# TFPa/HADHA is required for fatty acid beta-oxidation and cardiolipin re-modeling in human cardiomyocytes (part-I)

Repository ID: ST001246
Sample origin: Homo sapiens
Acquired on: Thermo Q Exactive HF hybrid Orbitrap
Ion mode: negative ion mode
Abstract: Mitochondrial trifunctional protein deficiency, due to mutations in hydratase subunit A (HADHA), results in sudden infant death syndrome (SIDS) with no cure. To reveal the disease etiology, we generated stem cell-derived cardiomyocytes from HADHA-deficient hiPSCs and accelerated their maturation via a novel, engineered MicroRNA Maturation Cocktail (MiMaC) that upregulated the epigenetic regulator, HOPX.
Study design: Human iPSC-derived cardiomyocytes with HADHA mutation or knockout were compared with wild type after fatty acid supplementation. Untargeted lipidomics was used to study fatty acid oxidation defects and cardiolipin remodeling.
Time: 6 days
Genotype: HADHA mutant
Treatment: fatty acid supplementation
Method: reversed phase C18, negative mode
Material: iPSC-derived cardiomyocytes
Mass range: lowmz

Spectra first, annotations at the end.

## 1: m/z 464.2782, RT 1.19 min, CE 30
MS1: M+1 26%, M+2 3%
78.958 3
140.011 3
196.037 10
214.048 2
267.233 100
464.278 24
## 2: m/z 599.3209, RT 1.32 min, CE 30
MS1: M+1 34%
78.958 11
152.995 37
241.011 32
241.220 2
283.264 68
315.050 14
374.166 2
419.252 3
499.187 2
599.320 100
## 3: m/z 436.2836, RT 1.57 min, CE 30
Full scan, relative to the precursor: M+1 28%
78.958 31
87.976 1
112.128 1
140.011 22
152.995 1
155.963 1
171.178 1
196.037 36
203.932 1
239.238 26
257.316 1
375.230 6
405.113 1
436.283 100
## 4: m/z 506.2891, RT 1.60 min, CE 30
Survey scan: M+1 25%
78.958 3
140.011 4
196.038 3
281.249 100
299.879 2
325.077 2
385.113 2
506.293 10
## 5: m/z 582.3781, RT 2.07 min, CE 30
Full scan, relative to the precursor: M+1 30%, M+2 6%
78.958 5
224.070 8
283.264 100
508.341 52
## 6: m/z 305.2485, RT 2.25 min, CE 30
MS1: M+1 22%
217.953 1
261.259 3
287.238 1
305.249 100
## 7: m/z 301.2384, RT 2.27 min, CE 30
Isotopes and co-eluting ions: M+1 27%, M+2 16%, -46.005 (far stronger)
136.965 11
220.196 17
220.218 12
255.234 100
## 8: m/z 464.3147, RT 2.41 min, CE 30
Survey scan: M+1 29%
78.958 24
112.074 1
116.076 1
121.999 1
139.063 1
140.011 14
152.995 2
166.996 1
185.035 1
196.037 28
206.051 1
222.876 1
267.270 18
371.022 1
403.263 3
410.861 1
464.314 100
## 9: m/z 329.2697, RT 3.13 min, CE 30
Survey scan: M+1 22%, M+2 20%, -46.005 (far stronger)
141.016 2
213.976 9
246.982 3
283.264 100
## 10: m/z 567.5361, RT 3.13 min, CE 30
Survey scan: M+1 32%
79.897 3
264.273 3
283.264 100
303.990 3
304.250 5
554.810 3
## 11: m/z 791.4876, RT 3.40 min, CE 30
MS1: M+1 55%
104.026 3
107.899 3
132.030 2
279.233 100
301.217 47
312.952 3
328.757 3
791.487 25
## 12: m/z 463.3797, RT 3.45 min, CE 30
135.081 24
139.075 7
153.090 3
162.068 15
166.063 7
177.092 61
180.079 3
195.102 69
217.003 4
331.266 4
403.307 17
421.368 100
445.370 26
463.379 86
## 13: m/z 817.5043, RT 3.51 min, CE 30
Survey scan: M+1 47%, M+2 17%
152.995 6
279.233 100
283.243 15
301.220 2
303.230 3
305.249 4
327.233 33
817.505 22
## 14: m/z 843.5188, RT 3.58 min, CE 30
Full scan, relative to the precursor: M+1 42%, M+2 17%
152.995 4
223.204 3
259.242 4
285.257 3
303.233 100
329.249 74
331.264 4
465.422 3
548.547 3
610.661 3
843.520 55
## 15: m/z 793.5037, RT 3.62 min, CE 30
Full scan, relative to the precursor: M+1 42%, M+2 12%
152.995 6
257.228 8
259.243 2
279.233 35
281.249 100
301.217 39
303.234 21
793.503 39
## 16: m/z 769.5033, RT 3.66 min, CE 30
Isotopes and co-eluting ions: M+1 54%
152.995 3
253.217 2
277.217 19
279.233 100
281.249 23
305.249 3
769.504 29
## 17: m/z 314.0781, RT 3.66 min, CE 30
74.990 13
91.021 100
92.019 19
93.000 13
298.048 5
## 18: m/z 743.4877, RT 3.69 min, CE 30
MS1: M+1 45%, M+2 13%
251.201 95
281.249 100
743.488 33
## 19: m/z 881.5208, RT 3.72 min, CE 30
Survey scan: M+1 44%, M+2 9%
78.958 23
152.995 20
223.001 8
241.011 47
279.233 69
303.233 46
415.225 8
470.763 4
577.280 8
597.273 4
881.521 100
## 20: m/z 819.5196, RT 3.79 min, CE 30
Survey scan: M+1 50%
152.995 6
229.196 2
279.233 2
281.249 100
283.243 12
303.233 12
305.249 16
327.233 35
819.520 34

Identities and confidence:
1 (464.2782): Fragments are those of a lysophosphatidylethanolamine. Mass fits LPE 17:1, C22H44NO7P, as [M-H]-. The chain is known only by its carbons and double bonds.
2 (599.3209): [M-H]- of LPI 18:0, C27H53O12P (rule-based lipid annotation).
3 (436.2836): The ion is C21H43NO6P-. Likely class: Glycerophospholipids.
4 (506.2891): Likely formula C24H46NO8P ([M-H]-, ion C24H45NO8P-). Likely class: Glycerophospholipids.
Ranked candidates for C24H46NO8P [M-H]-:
CCCCCCCCC=CCCCCCCCC(=O)OCC(COP(=O)(O)OCCN)OC=O (in silico) (0.15)
CCCCCCCCC=CCCCCCCCC(=O)OC(COC=O)COP(=O)(O)OCCN (in silico) (0.08)
not listed (0.77)
5 (582.3781): C26H54NO7P, seen as [M+CH3COO]-: LPC 18:0. The spectrum gives chain length, not branching or attachment site.
6 (305.2485): The ion is C20H33O2-.
7 (301.2384): The ion is C17H33O4-. Likely class: Fatty Acyls.
8 (464.3147): The ion is C23H47NO6P-. Likely class: Glycerophospholipids.
9 (329.2697): The ion is C19H37O4-. Likely class: Fatty Acyls.
10 (567.5361): The ion is C36H71O4-.
11 (791.4876): Ion formula probably C44H72O10P-.
12 (463.3797): Likely formula C29H52O4 ([M-H]-, ion C29H51O4-).
13 (817.5043): Fragments are those of a phosphatidylglycerol (or its isomer BMP). Mass fits PG 18:2_22:6, C46H75O10P, as [M-H]-. Double-bond positions are not determined.
14 (843.5188): Fragments are those of a phosphatidylglycerol (or its isomer BMP). Mass fits PG 20:4_22:5, C48H77O10P, as [M-H]-. Double-bond positions are not determined.
15 (793.5037): Lipid: PG 38:6 (C44H75O10P, [M-H]-). Only the total of carbons and double bonds is known.
16 (769.5033): Level 3: PG 18:2_18:2 | C42H75O10P | [M-H]-. Double-bond positions are not determined.
17 (314.0781): Best formula C16H14FN3OS as [M-H]-; not identified further.
18 (743.4877): Ion formula probably C40H72O10P-.
19 (881.5208): [M-H]- of PI 18:2_20:4, C47H79O13P (rule-based lipid annotation).
20 (819.5196): Fragments are those of a phosphatidylglycerol (or its isomer BMP). Mass fits PG 40:7, C46H77O10P, as [M-H]-. Sum composition; the individual chains are not resolved.
